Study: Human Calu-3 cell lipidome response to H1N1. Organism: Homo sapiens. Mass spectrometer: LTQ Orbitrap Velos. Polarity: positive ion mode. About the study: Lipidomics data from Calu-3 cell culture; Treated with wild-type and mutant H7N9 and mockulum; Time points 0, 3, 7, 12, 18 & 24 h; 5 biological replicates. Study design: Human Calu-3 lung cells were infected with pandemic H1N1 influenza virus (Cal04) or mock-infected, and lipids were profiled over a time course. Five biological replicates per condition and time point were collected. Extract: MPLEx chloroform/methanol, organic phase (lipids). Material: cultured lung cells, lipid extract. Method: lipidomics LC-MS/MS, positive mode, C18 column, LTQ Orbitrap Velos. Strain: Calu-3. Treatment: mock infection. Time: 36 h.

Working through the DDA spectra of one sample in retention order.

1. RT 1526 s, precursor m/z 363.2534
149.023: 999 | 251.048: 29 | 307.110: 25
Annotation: Likely formula C22H34O4 ([M+H]+, ion C22H35O4+). Estimated probability 0.98.
Candidates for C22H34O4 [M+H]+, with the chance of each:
  9% Diheptyl phthalate, CCCCCCCOC(=O)c1ccccc1C(=O)OCCCCCCC
  5% 2-tetradecoxycarbonylbenzoic acid, CCCCCCCCCCCCCCOC(=O)c1ccccc1C(=O)O
  4% Diisoheptyl phthalate, CC(C)CCCCOC(=O)c1ccccc1C(=O)OCCCCC(C)C
  82% other
Peak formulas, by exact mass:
  m/z 149.023 C8H5O3+

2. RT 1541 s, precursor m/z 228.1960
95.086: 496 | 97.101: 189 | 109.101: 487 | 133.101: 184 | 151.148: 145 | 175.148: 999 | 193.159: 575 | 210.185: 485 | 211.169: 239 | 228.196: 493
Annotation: Composition C13H26NO2+; not identified further. Class: Fatty Acyls. Estimated probability 1.00.
Peak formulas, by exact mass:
  m/z 95.086 C7H11+
  m/z 97.101 C7H13+
  m/z 109.101 C8H13+
  m/z 133.101 C10H13+ (loss of C3H13NO2)
  m/z 151.148 C11H19+ (loss of C2H7NO2)
  m/z 175.148 C13H19+ (loss of 2 H2O + NH3)
  m/z 193.159 C13H21O+ (loss of H2O + NH3)
  m/z 210.185 C13H24NO+ (loss of H2O)
  m/z 211.169 C13H23O2+ (loss of NH3)
  m/z 228.196 precursor

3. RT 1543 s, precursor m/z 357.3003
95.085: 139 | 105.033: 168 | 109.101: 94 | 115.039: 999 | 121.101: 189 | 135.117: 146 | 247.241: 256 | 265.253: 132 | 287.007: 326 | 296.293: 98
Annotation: Composition C21H41O4+; not identified further. Estimated probability 0.93.
Peak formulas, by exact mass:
  m/z 95.085 C7H11+
  m/z 105.033 C7H5O+
  m/z 109.101 C8H13+
  m/z 115.039 C5H7O3+
  m/z 121.101 C9H13+
  m/z 135.117 C10H15+
  m/z 265.253 C18H33O+ (loss of C3H8O3)
